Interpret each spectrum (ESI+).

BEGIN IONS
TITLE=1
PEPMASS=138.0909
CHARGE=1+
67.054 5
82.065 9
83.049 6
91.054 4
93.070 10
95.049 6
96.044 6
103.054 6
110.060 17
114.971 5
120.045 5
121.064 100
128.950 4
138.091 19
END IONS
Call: The ion is C8H12NO+. Class: Benzene and substituted derivatives. Estimated probability 1.00. Retention 42 s.
Peak assignments: m/z 67.054 C5H7+ loss of C3H5NO; m/z 82.065 C5H8N+ loss of C3H4O; m/z 83.049 C5H7O+ loss of C3H5N; m/z 91.054 C7H7+ loss of CH5NO; m/z 93.070 C7H9+ loss of CH3NO; m/z 95.049 C6H7O+ loss of C2H5N; m/z 96.044 C5H6NO+ loss of C3H6; m/z 103.054 C8H7+ loss of H2O + NH3; m/z 110.060 C6H8NO+ loss of C2H4; m/z 121.064 C8H9O+ loss of NH3; m/z 138.091 C8H12NO+ precursor

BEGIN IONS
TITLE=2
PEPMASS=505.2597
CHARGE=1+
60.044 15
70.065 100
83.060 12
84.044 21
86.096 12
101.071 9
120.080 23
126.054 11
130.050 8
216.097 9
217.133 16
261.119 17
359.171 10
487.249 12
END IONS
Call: Ion C20H37N6O9+, likely [M+H]+ of C20H36N6O9; structure open. Estimated probability 0.95. Retention 71 s.
Possible structures for C20H36N6O9 [M+H]+ (probability): 15% CC(C)CC(NC(=O)C(C)NC(=O)C(CO)NC(=O)C(CO)NC(=O)C(N)CCC(N)=O)C(=O)O (in silico); 85% not listed
Peak assignments: m/z 60.044 C2H6NO+; m/z 70.065 C4H8N+; m/z 83.060 C4H7N2+; m/z 84.044 C4H6NO+; m/z 86.096 C5H12N+; m/z 101.071 C4H9N2O+; m/z 120.080 C8H10N+; m/z 126.054 C6H8NO2+; m/z 130.050 C5H8NO3+; m/z 216.097 C8H14N3O4+; m/z 217.133 C13H17N2O+; m/z 261.119 C9H17N4O5+; m/z 359.171 C18H23N4O4+; m/z 487.249 C20H35N6O8+ loss of H2O

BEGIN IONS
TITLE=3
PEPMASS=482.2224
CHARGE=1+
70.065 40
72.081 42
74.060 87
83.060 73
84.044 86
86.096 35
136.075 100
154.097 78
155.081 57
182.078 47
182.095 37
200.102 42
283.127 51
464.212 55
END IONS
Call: Ion C21H32N5O8+, likely [M+H]+ of C21H31N5O8; structure open. Class: Polypeptides. Estimated probability 0.99. Retention 54 s.
Possible structures for C21H31N5O8 [M+H]+ (probability): 23% CC(NC(=O)C(N)CCC(N)=O)C(=O)NC(C(=O)NC(Cc1ccc(O)cc1)C(=O)O)C(C)O (in silico); 77% not listed
Peak assignments: m/z 70.065 C4H8N+; m/z 72.081 C4H10N+; m/z 74.060 C3H8NO+; m/z 83.060 C4H7N2+; m/z 84.044 C4H6NO+; m/z 86.096 C5H12N+; m/z 136.075 C8H10NO+; m/z 154.097 C7H12N3O+; m/z 155.081 C7H11N2O2+; m/z 182.095 C13H12N+; m/z 200.102 C8H14N3O3+; m/z 283.127 C13H19N2O5+; m/z 464.212 C21H30N5O7+ loss of H2O

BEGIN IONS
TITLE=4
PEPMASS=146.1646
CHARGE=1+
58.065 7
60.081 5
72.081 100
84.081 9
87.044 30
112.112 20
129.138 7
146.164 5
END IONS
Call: Putatively spermidine (C7H19N3, [M+H]+): NCCCCNCCCN. Compound class: Organonitrogen compounds. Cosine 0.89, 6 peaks. Retention 15 s.
Peak assignments: m/z 58.065 C3H8N+ loss of C4H12N2; m/z 72.081 C4H10N+ (piece *CCCCN); m/z 129.138 C7H17N2+ loss of NH3; m/z 146.164 C7H20N3+ precursor

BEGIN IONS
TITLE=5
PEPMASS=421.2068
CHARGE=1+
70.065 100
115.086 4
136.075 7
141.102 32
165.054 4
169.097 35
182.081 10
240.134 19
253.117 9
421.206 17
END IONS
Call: Ion C20H29N4O6+, likely [M+H]+ of C20H28N4O6; structure open. Class: Polypeptides. Estimated probability 1.00. Retention 75 s.
Possible structures for C20H28N4O6 [M+H]+ (probability): 22% CC(NC(=O)C(C)NC(=O)C1CCCN1)C(=O)NC(Cc1ccc(O)cc1)C(=O)O (in silico); 78% not listed
Peak assignments: m/z 70.065 C4H8N+; m/z 115.086 C5H11N2O+; m/z 136.075 C8H10NO+; m/z 141.102 C7H13N2O+; m/z 165.054 C9H9O3+; m/z 169.097 C8H13N2O2+; m/z 182.081 C9H12NO3+; m/z 240.134 C11H18N3O3+; m/z 253.117 C12H17N2O4+; m/z 421.206 C20H29N4O6+ precursor

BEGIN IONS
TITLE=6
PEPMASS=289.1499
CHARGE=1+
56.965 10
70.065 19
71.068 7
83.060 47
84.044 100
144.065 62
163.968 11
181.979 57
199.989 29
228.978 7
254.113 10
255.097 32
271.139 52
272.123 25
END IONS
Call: Ion C11H21N4O5+, likely [M+H]+ of C11H20N4O5; structure open. Class: Carboxylic acids and derivatives. Estimated probability 0.96. Retention 18 s.
Possible structures for C11H20N4O5 [M+H]+ (probability): 21% COC(=O)C(CCC(N)=O)NC(=O)C(N)CCC(N)=O (in silico); 79% not listed
Peak assignments: m/z 70.065 C4H8N+; m/z 83.060 C4H7N2+; m/z 84.044 C4H6NO+; m/z 144.065 C6H10NO3+; m/z 254.113 C11H16N3O4+ loss of H2O + NH3; m/z 271.139 C11H19N4O4+ loss of H2O; m/z 272.123 C11H18N3O5+ loss of NH3

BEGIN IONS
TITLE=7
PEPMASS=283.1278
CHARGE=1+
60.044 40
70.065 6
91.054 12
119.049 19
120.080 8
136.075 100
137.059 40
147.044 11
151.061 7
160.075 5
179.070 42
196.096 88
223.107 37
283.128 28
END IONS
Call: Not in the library, but it fragments like Ser-Tyr (NC(CO)C(=O)NC(Cc1ccc(O)cc1)C(=O)O) offset by +14.0157 = +CH2. That gives C13H18N2O5 ([M+H]+). Likely change: one more CH2 (methylated form or homolog). The formula is firmer than the structure. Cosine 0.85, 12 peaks. Retention 83 s.
Peak assignments: m/z 60.044 C2H6NO+; m/z 119.049 C8H7O+; m/z 136.075 C8H10NO+; m/z 137.059 C8H9O2+; m/z 147.044 C9H7O2+; m/z 160.075 C10H10NO+; m/z 179.070 C10H11O3+; m/z 196.096 C10H14NO3+ loss of C3H5NO2; m/z 223.107 C11H15N2O3+ loss of C2H4O2; m/z 283.128 C13H19N2O5+ precursor

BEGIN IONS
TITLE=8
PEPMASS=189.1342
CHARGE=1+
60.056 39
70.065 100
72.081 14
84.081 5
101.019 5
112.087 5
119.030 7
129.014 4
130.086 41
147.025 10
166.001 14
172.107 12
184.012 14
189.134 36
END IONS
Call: Tentative: Arginine methyl ester (C7H16N4O2, [M+H]+), COC(=O)C(N)CCCN=C(N)N, or a close isomer. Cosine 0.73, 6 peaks. Retention 16 s.
Peak assignments: m/z 70.065 C4H8N+; m/z 112.087 C5H10N3+ loss of C2H7NO2; m/z 130.086 C6H12NO2+ loss of CH5N3; m/z 172.107 C7H14N3O2+ loss of NH3; m/z 189.134 C7H17N4O2+ precursor

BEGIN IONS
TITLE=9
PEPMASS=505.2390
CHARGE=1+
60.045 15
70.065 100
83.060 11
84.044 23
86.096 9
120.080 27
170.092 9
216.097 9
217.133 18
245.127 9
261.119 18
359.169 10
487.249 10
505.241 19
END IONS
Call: Ion C23H33N6O7+, likely [M+H]+ of C23H32N6O7; structure open. Class: Polypeptides. Estimated probability 0.97. Retention 68 s.
Possible structures for C23H32N6O7 [M+H]+ (probability): 19% NC(=O)CCC(NC(=O)C(CC(N)=O)NC(=O)C(Cc1ccccc1)NC(=O)C1CCCN1)C(=O)O (in silico); 81% not listed
Peak assignments: m/z 60.045 C2H6NO+; m/z 70.065 C4H8N+; m/z 83.060 C4H7N2+; m/z 84.044 C4H6NO+; m/z 86.096 C5H12N+; m/z 120.080 C8H10N+; m/z 170.092 C7H12N3O2+; m/z 216.097 C8H14N3O4+; m/z 217.133 C13H17N2O+; m/z 245.127 C14H17N2O2+; m/z 261.119 C9H17N4O5+; m/z 359.169 C18H23N4O4+; m/z 505.241 C23H33N6O7+ precursor

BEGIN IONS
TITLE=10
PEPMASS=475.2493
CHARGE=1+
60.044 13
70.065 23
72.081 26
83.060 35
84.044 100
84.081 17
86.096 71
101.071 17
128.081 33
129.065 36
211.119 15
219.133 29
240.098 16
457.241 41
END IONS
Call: Ion C19H35N6O8+, likely [M+H]+ of C19H34N6O8; structure open. Class: Polypeptides. Estimated probability 0.99. Retention 78 s.
Possible structures for C19H34N6O8 [M+H]+ (probability): 11% CC(C)CC(NC(=O)C(CO)NC(=O)C(CCC(N)=O)NC(=O)C(N)CCC(N)=O)C(=O)O (in silico); 6% CCC(C)C(NC(=O)C(CO)NC(=O)C(CCC(N)=O)NC(=O)C(N)CCC(N)=O)C(=O)O (in silico); 83% not listed
Peak assignments: m/z 60.044 C2H6NO+; m/z 70.065 C4H8N+; m/z 72.081 C4H10N+; m/z 83.060 C4H7N2+; m/z 84.044 C4H6NO+; m/z 84.081 C5H10N+; m/z 86.096 C5H12N+; m/z 101.071 C4H9N2O+; m/z 128.081 C5H10N3O+; m/z 129.065 C5H9N2O2+; m/z 211.119 C9H15N4O2+; m/z 219.133 C9H19N2O4+; m/z 240.098 C10H14N3O4+; m/z 457.241 C19H33N6O7+ loss of H2O

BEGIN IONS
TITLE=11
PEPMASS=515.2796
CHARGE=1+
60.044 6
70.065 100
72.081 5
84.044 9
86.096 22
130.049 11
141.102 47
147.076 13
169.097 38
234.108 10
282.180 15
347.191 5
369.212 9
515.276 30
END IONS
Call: Ion C22H39N6O8+, likely [M+H]+ of C22H38N6O8; structure open. Class: Polypeptides. Estimated probability 1.00. Retention 43 s.
Possible structures for C22H38N6O8 [M+H]+ (probability): 15% CC(C)CC(NC(=O)C(C)NC(=O)C1CCCN1)C(=O)NC(CO)C(=O)NC(CCC(N)=O)C(=O)O (in silico); 85% not listed
Peak assignments: m/z 60.044 C2H6NO+; m/z 70.065 C4H8N+; m/z 72.081 C4H10N+; m/z 84.044 C4H6NO+; m/z 86.096 C5H12N+; m/z 130.049 C5H8NO3+; m/z 141.102 C7H13N2O+; m/z 147.076 C5H11N2O3+; m/z 169.097 C8H13N2O2+; m/z 234.108 C8H16N3O5+; m/z 282.180 C14H24N3O3+; m/z 347.191 C14H27N4O6+; m/z 369.212 C17H29N4O5+; m/z 515.276 C22H39N6O8+ precursor

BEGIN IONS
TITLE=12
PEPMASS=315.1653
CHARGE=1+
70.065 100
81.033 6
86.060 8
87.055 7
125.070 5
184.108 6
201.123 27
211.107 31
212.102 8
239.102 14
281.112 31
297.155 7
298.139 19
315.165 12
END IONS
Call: Ion C13H23N4O5+, likely [M+H]+ of C13H22N4O5; structure open. Estimated probability 0.99. Retention 27 s.
Peak assignments: m/z 70.065 C4H8N+; m/z 81.033 C5H5O+; m/z 86.060 C4H8NO+; m/z 87.055 C3H7N2O+; m/z 125.070 C6H9N2O+; m/z 184.108 C8H14N3O2+; m/z 201.123 C9H17N2O3+; m/z 211.107 C10H15N2O3+; m/z 212.102 C9H14N3O3+; m/z 239.102 C11H15N2O4+ loss of C2H8N2O; m/z 297.155 C13H21N4O4+ loss of H2O; m/z 298.139 C13H20N3O5+ loss of NH3; m/z 315.165 C13H23N4O5+ precursor

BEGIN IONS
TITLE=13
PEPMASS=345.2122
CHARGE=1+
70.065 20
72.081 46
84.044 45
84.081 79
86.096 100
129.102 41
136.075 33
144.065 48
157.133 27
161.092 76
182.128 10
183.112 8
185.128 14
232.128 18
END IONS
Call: Ion C15H29N4O5+, likely [M+H]+ of C15H28N4O5; structure open. Estimated probability 0.98. Retention 54 s.
Peak assignments: m/z 70.065 C4H8N+; m/z 72.081 C4H10N+; m/z 84.044 C4H6NO+; m/z 84.081 C5H10N+; m/z 86.096 C5H12N+; m/z 129.102 C6H13N2O+; m/z 136.075 C8H10NO+; m/z 144.065 C6H10NO3+; m/z 157.133 C8H17N2O+; m/z 161.092 C6H13N2O3+; m/z 182.128 C9H16N3O+; m/z 183.112 C9H15N2O2+; m/z 185.128 C9H17N2O2+; m/z 232.128 C9H18N3O4+

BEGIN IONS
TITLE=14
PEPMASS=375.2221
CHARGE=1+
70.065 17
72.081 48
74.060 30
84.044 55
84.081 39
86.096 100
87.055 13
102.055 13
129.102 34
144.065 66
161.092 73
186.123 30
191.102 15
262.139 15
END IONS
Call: Ion C16H31N4O6+, likely [M+H]+ of C16H30N4O6; structure open. Estimated probability 0.95. Retention 69 s.
Peak assignments: m/z 70.065 C4H8N+; m/z 72.081 C4H10N+; m/z 74.060 C3H8NO+; m/z 84.044 C4H6NO+; m/z 84.081 C5H10N+; m/z 86.096 C5H12N+; m/z 87.055 C3H7N2O+; m/z 102.055 C4H8NO2+; m/z 129.102 C6H13N2O+; m/z 144.065 C6H10NO3+; m/z 161.092 C6H13N2O3+; m/z 186.123 C8H16N3O2+; m/z 191.102 C7H15N2O4+; m/z 262.139 C10H20N3O5+

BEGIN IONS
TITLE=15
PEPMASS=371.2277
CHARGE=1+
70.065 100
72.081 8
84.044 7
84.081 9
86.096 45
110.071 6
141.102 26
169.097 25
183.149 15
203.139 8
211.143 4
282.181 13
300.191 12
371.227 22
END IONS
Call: Ion C17H31N4O5+, likely [M+H]+ of C17H30N4O5; structure open. Class: Polypeptides. Estimated probability 1.00. Retention 72 s.
Possible structures for C17H30N4O5 [M+H]+ (probability): 19% CCC(C)C(NC(=O)C1CCCN1C(=O)C(C)N)C(=O)NC(C)C(=O)O (in silico); 81% not listed
Peak assignments: m/z 70.065 C4H8N+; m/z 72.081 C4H10N+; m/z 84.044 C4H6NO+; m/z 84.081 C5H10N+; m/z 86.096 C5H12N+; m/z 110.071 C5H8N3+; m/z 141.102 C7H13N2O+; m/z 169.097 C8H13N2O2+; m/z 183.149 C10H19N2O+; m/z 203.139 C9H19N2O3+; m/z 211.143 C11H19N2O2+; m/z 282.181 C14H24N3O3+ loss of C3H7NO2; m/z 300.191 C14H26N3O4+ loss of C3H5NO; m/z 371.227 C17H31N4O5+ precursor

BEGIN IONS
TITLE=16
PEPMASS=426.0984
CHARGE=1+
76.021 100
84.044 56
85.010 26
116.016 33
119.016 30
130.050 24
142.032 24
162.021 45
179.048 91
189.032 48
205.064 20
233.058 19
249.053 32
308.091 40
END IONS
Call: Ion C14H24N3O8S2+, likely [M+H]+ of C14H23N3O8S2; structure open. Estimated probability 0.91. Retention 69 s.
Possible structures for C14H23N3O8S2 [M+H]+ (probability): 22% CSC(CC(=O)O)SCC(NC(=O)CCC(N)C(=O)O)C(=O)NCC(=O)O (in silico); 78% not listed
Peak assignments: m/z 76.021 C2H6NS+; m/z 84.044 C4H6NO+; m/z 85.010 C4H5S+; m/z 116.016 C4H6NOS+; m/z 119.016 C4H7O2S+; m/z 130.050 C5H8NO3+; m/z 142.032 C6H8NOS+; m/z 162.021 C5H8NO3S+; m/z 205.064 C7H13N2O3S+; m/z 233.058 C8H13N2O4S+; m/z 249.053 C8H13N2O5S+; m/z 308.091 C10H18N3O6S+

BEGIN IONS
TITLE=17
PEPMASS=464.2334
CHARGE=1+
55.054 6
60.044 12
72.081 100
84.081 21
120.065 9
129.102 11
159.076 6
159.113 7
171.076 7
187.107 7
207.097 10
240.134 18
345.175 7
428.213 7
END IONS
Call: Ion C18H34N5O9+, likely [M+H]+ of C18H33N5O9; structure open. Class: Polypeptides. Estimated probability 0.96. Retention 33 s.
Possible structures for C18H33N5O9 [M+H]+ (probability): 12% CC(N)C(=O)NC(CO)C(=O)NC(C(=O)NC(CO)C(=O)NC(C(=O)O)C(C)O)C(C)C (in silico); 88% not listed
Peak assignments: m/z 55.054 C4H7+; m/z 60.044 C2H6NO+; m/z 72.081 C4H10N+; m/z 84.081 C5H10N+; m/z 120.065 C4H10NO3+; m/z 129.102 C6H13N2O+; m/z 159.076 C6H11N2O3+; m/z 159.113 C7H15N2O2+; m/z 171.076 C7H11N2O3+; m/z 187.107 C8H15N2O3+; m/z 207.097 C7H15N2O5+; m/z 240.134 C11H18N3O3+; m/z 345.175 C14H25N4O6+; m/z 428.213 C18H30N5O7+ loss of 2 H2O

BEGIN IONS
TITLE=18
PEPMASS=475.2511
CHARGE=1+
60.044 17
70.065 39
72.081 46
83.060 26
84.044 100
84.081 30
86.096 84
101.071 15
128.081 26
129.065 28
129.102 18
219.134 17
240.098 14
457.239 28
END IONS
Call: Ion C19H35N6O8+, likely [M+H]+ of C19H34N6O8; structure open. Class: Polypeptides. Estimated probability 0.98. Retention 53 s.
Possible structures for C19H34N6O8 [M+H]+ (probability): 11% CC(C)CC(NC(=O)C(CO)NC(=O)C(CCC(N)=O)NC(=O)C(N)CCC(N)=O)C(=O)O (in silico); 6% CCC(C)C(NC(=O)C(CO)NC(=O)C(CCC(N)=O)NC(=O)C(N)CCC(N)=O)C(=O)O (in silico); 83% not listed
Peak assignments: m/z 60.044 C2H6NO+; m/z 70.065 C4H8N+; m/z 72.081 C4H10N+; m/z 83.060 C4H7N2+; m/z 84.044 C4H6NO+; m/z 84.081 C5H10N+; m/z 86.096 C5H12N+; m/z 101.071 C4H9N2O+; m/z 128.081 C5H10N3O+; m/z 129.065 C5H9N2O2+; m/z 129.102 C6H13N2O+; m/z 219.134 C9H19N2O4+; m/z 240.098 C10H14N3O4+; m/z 457.239 C19H33N6O7+ loss of H2O

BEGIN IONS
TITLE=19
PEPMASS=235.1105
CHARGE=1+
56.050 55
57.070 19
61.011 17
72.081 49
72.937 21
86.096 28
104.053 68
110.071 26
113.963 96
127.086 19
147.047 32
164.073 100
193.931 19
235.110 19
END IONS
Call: Ion C9H19N2O3S+, likely [M+H]+ of C9H18N2O3S; structure open. Class: Carboxylic acids and derivatives. Estimated probability 0.97. Retention 78 s.
Peak assignments: m/z 56.050 C3H6N+; m/z 57.070 C4H9+; m/z 61.011 C2H5S+; m/z 72.081 C4H10N+; m/z 86.096 C5H12N+; m/z 104.053 C4H10NS+; m/z 113.963 C3NO2S+; m/z 127.086 C6H11N2O+; m/z 147.047 C6H11O2S+ loss of C3H8N2O; m/z 164.073 C6H14NO2S+ loss of C3H5NO; m/z 235.110 C9H19N2O3S+ precursor

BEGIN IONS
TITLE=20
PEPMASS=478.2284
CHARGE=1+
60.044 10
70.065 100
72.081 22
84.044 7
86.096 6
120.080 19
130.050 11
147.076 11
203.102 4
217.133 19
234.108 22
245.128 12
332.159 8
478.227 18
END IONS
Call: Ion C22H32N5O7+, likely [M+H]+ of C22H31N5O7; structure open. Class: Polypeptides. Estimated probability 0.98. Retention 62 s.
Possible structures for C22H31N5O7 [M+H]+ (probability): 13% NC(=O)CCC(NC(=O)C(CO)NC(=O)C(Cc1ccccc1)NC(=O)C1CCCN1)C(=O)O (in silico); 87% not listed
Peak assignments: m/z 60.044 C2H6NO+; m/z 70.065 C4H8N+; m/z 72.081 C4H10N+; m/z 84.044 C4H6NO+; m/z 86.096 C5H12N+; m/z 120.080 C8H10N+; m/z 130.050 C5H8NO3+; m/z 147.076 C5H11N2O3+; m/z 203.102 C8H15N2O4+; m/z 217.133 C13H17N2O+; m/z 234.108 C8H16N3O5+; m/z 245.128 C14H17N2O2+; m/z 332.159 C17H22N3O4+; m/z 478.227 C22H32N5O7+ precursor

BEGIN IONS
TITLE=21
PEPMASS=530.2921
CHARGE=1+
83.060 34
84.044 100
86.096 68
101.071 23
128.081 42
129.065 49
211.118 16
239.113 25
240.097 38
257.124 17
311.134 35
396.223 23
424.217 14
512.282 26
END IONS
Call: Ion C22H40N7O8+, likely [M+H]+ of C22H39N7O8; structure open. Class: Polypeptides. Estimated probability 0.98. Retention 82 s.
Peak assignments: m/z 83.060 C4H7N2+; m/z 84.044 C4H6NO+; m/z 86.096 C5H12N+; m/z 101.071 C4H9N2O+; m/z 128.081 C5H10N3O+; m/z 129.065 C5H9N2O2+; m/z 239.113 C10H15N4O3+; m/z 240.097 C10H14N3O4+; m/z 257.124 C10H17N4O4+; m/z 311.134 C13H19N4O5+; m/z 396.223 C18H30N5O5+; m/z 424.217 C19H30N5O6+; m/z 512.282 C22H38N7O7+ loss of H2O

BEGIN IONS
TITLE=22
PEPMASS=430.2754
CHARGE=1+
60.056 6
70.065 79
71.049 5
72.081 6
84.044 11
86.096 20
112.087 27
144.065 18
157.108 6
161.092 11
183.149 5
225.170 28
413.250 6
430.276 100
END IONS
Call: Ion C18H36N7O5+, likely [M+H]+ of C18H35N7O5; structure open. Class: Polypeptides. Estimated probability 0.97. Retention 35 s.
Peak assignments: m/z 70.065 C4H8N+; m/z 71.049 C4H7O+; m/z 72.081 C4H10N+; m/z 84.044 C4H6NO+; m/z 86.096 C5H12N+; m/z 112.087 C5H10N3+; m/z 144.065 C6H10NO3+; m/z 157.108 C6H13N4O+; m/z 161.092 C6H13N2O3+; m/z 183.149 C10H19N2O+; m/z 225.170 C11H21N4O+; m/z 413.250 C18H33N6O5+ loss of NH3; m/z 430.276 C18H36N7O5+ precursor

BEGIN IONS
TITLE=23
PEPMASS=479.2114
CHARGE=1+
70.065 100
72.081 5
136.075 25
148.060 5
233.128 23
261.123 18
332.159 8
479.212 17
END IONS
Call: Ion C22H31N4O8+, likely [M+H]+ of C22H30N4O8; structure open. Class: Polypeptides. Estimated probability 1.00. Retention 48 s.
Possible structures for C22H30N4O8 [M+H]+ (probability): 21% CC(NC(=O)C(Cc1ccc(O)cc1)NC(=O)C1CCCN1)C(=O)NC(CCC(=O)O)C(=O)O (in silico); 79% not listed
Peak assignments: m/z 70.065 C4H8N+; m/z 72.081 C4H10N+; m/z 136.075 C8H10NO+; m/z 148.060 C5H10NO4+; m/z 233.128 C13H17N2O2+; m/z 261.123 C14H17N2O3+; m/z 332.159 C17H22N3O4+; m/z 479.212 C22H31N4O8+ precursor

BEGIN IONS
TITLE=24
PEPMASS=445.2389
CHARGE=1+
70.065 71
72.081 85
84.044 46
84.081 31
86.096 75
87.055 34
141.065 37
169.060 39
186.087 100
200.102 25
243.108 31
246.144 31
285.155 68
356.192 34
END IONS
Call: Ion C18H33N6O7+, likely [M+H]+ of C18H32N6O7; structure open. Class: Carboxylic acids and derivatives. Estimated probability 0.94. Retention 43 s.
Possible structures for C18H32N6O7 [M+H]+ (probability): 15% CC(N)C(=O)NC(CC(N)=O)C(=O)NC(C(=O)NC(C)C(=O)NC(C)C(=O)O)C(C)C (in silico); 85% not listed
Peak assignments: m/z 70.065 C4H8N+; m/z 72.081 C4H10N+; m/z 84.044 C4H6NO+; m/z 84.081 C5H10N+; m/z 86.096 C5H12N+; m/z 87.055 C3H7N2O+; m/z 141.065 C6H9N2O2+; m/z 169.060 C7H9N2O3+; m/z 186.087 C7H12N3O3+; m/z 200.102 C8H14N3O3+; m/z 243.108 C9H15N4O4+; m/z 246.144 C10H20N3O4+; m/z 285.155 C12H21N4O4+; m/z 356.192 C15H26N5O5+ loss of C3H7NO2

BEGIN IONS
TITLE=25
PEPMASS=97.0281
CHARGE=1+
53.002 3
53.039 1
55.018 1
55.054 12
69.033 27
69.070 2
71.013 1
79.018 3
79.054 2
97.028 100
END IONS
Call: The ion is C5H5O2+. Possibly formed in the source. Estimated probability 1.00. Retention 9 s.
Peak assignments: m/z 53.002 C3HO+ loss of C2H4O; m/z 53.039 C4H5+ loss of CO2; m/z 55.018 C3H3O+ loss of C2H2O; m/z 69.033 C4H5O+ loss of CO; m/z 71.013 C3H3O2+ loss of C2H2; m/z 79.018 C5H3O+ loss of H2O; m/z 97.028 C5H5O2+ precursor

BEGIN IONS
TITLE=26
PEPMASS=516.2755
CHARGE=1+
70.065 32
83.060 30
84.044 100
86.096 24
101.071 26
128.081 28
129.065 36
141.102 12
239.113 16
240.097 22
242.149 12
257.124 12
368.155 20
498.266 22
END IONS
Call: Ion C21H38N7O8+, likely [M+H]+ of C21H37N7O8; structure open. Class: Polypeptides. Estimated probability 0.94. Retention 66 s.
Possible structures for C21H37N7O8 [M+H]+ (probability): 7% CC(C)CC(NC(=O)C(CCC(N)=O)NC(=O)C(CCC(N)=O)NC(=O)C(N)CCC(N)=O)C(=O)O (in silico); 5% CCC(C)C(NC(=O)C(CCC(N)=O)NC(=O)C(CCC(N)=O)NC(=O)C(N)CCC(N)=O)C(=O)O (in silico); 88% not listed
Peak assignments: m/z 70.065 C4H8N+; m/z 83.060 C4H7N2+; m/z 84.044 C4H6NO+; m/z 86.096 C5H12N+; m/z 101.071 C4H9N2O+; m/z 128.081 C5H10N3O+; m/z 129.065 C5H9N2O2+; m/z 141.102 C7H13N2O+; m/z 239.113 C10H15N4O3+; m/z 240.097 C10H14N3O4+; m/z 242.149 C11H20N3O3+; m/z 257.124 C10H17N4O4+; m/z 368.155 C15H22N5O6+; m/z 498.266 C21H36N7O7+ loss of H2O

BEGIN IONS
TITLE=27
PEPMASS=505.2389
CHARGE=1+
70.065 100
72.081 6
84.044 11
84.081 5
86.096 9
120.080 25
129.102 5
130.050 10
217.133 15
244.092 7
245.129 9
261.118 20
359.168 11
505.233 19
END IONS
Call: Ion C23H33N6O7+, likely [M+H]+ of C23H32N6O7; structure open. Class: Polypeptides. Estimated probability 0.99. Retention 46 s.
Possible structures for C23H32N6O7 [M+H]+ (probability): 22% NC(=O)CCC(NC(=O)C(CC(N)=O)NC(=O)C(Cc1ccccc1)NC(=O)C1CCCN1)C(=O)O (in silico); 78% not listed
Peak assignments: m/z 70.065 C4H8N+; m/z 72.081 C4H10N+; m/z 84.044 C4H6NO+; m/z 84.081 C5H10N+; m/z 86.096 C5H12N+; m/z 120.080 C8H10N+; m/z 129.102 C6H13N2O+; m/z 130.050 C5H8NO3+; m/z 217.133 C13H17N2O+; m/z 244.092 C9H14N3O5+; m/z 261.118 C9H17N4O5+; m/z 359.168 C15H25N3O7+•

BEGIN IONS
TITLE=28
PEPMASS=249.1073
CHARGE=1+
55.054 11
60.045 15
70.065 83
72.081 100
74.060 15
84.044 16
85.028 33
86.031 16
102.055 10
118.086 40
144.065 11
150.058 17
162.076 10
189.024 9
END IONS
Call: Ion C9H17N2O6+, likely [M+H]+ of C9H16N2O6; structure open. Class: Carboxylic acids and derivatives. Estimated probability 0.80. Retention 25 s.
Possible structures for C9H16N2O6 [M+H]+ (probability): 22% Malioxamycin, CC(C)C(N)C(=O)NOC(CC(=O)O)C(=O)O; 78% not listed
Peak assignments: m/z 55.054 C4H7+; m/z 60.045 C2H6NO+; m/z 70.065 C4H8N+; m/z 72.081 C4H10N+; m/z 74.060 C3H8NO+; m/z 84.044 C4H6NO+; m/z 85.028 C4H5O2+; m/z 102.055 C4H8NO2+; m/z 118.086 C5H12NO2+; m/z 144.065 C6H10NO3+; m/z 162.076 C6H12NO4+ loss of C3H5NO2

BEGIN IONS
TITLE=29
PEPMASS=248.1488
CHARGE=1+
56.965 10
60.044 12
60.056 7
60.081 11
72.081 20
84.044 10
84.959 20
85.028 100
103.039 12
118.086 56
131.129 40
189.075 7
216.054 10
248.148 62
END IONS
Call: CAR 4:0;O, C11H21NO5, [M+H]+; acylcarnitine by its class-specific fragments. The places of the oxygens and of any double bond are not determined. Retention 19 s.
Peak assignments: m/z 60.044 C2H6NO+; m/z 60.081 C3H10N+; m/z 72.081 C4H10N+; m/z 84.044 C4H6NO+; m/z 85.028 C4H5O2+; m/z 103.039 C4H7O3+; m/z 118.086 C5H12NO2+; m/z 189.075 C8H13O5+ loss of C3H9N; m/z 248.148 C11H22NO5+ precursor

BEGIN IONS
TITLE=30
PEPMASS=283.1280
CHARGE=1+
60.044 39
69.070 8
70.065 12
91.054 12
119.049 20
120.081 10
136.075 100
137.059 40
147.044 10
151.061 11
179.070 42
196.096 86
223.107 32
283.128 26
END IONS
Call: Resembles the [M+H]+ spectrum of Ser-Tyr (NC(CO)C(=O)NC(Cc1ccc(O)cc1)C(=O)O, m/z 269.1132); the precursor differs by +CH2. Likely C13H18N2O5, observed as [M+H]+. Treat the relationship as a lead only. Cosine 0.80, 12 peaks. Retention 60 s.
Peak assignments: m/z 60.044 C2H6NO+; m/z 119.049 C8H7O+; m/z 136.075 C8H10NO+; m/z 137.059 C8H9O2+; m/z 147.044 C9H7O2+; m/z 179.070 C10H11O3+; m/z 196.096 C10H14NO3+ loss of C3H5NO2; m/z 223.107 C11H15N2O3+ loss of C2H4O2; m/z 283.128 C13H19N2O5+ precursor

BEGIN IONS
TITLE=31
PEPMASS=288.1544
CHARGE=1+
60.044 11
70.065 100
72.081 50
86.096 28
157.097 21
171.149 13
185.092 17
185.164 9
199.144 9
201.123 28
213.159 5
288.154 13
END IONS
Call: Ion C12H22N3O5+, likely [M+H]+ of C12H21N3O5; structure open. Estimated probability 0.99. Retention 32 s.
Peak assignments: m/z 60.044 C2H6NO+; m/z 70.065 C4H8N+; m/z 72.081 C4H10N+; m/z 86.096 C5H12N+; m/z 157.097 C7H13N2O2+; m/z 171.149 C9H19N2O+; m/z 185.092 C8H13N2O3+; m/z 185.164 C10H21N2O+; m/z 199.144 C10H19N2O2+ loss of C2H3NO3; m/z 201.123 C9H17N2O3+ loss of C3H5NO2; m/z 213.159 C11H21N2O2+ loss of CHNO3; m/z 288.154 C12H22N3O5+ precursor

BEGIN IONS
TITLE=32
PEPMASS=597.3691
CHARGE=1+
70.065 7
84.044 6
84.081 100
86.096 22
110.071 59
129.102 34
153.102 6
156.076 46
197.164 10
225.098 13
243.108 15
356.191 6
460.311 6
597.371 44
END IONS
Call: Ion C27H49N8O7+, likely [M+H]+ of C27H48N8O7; structure open. Estimated probability 0.99. Retention 47 s.
Peak assignments: m/z 70.065 C4H8N+; m/z 84.044 C4H6NO+; m/z 84.081 C5H10N+; m/z 86.096 C5H12N+; m/z 110.071 C5H8N3+; m/z 129.102 C6H13N2O+; m/z 153.102 C8H13N2O+; m/z 156.076 C6H10N3O2+; m/z 197.164 C11H21N2O+; m/z 225.098 C9H13N4O3+; m/z 243.108 C9H15N4O4+; m/z 460.311 C21H42N5O6+; m/z 597.371 C27H49N8O7+ precursor

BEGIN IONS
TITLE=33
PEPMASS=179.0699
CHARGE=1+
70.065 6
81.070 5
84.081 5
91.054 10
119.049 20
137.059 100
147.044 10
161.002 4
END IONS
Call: The ion is C10H11O3+. Estimated probability 1.00. Retention 43 s.
Possible structures for C10H12O4 [M+H-H2O]+ (probability): 28% 4Hydroxy3MEthoxyPhenylPropionic acid, COc1cc(CCC(=O)O)ccc1O; 8% COc1ccc(CCC(=O)O)cc1O; 64% not listed
Peak assignments: m/z 81.070 C6H9+ loss of C4H2O3; m/z 91.054 C7H7+ loss of C3H4O3; m/z 119.049 C8H7O+ loss of C2H4O2; m/z 137.059 C8H9O2+ loss of C2H2O; m/z 147.044 C9H7O2+ loss of CH4O

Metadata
Organism or sample type: Mus musculus
Mass spectrometer: Q Exactive
Run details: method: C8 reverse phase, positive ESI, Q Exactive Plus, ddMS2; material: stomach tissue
Dataset: Mice GIMap Stomach Positive
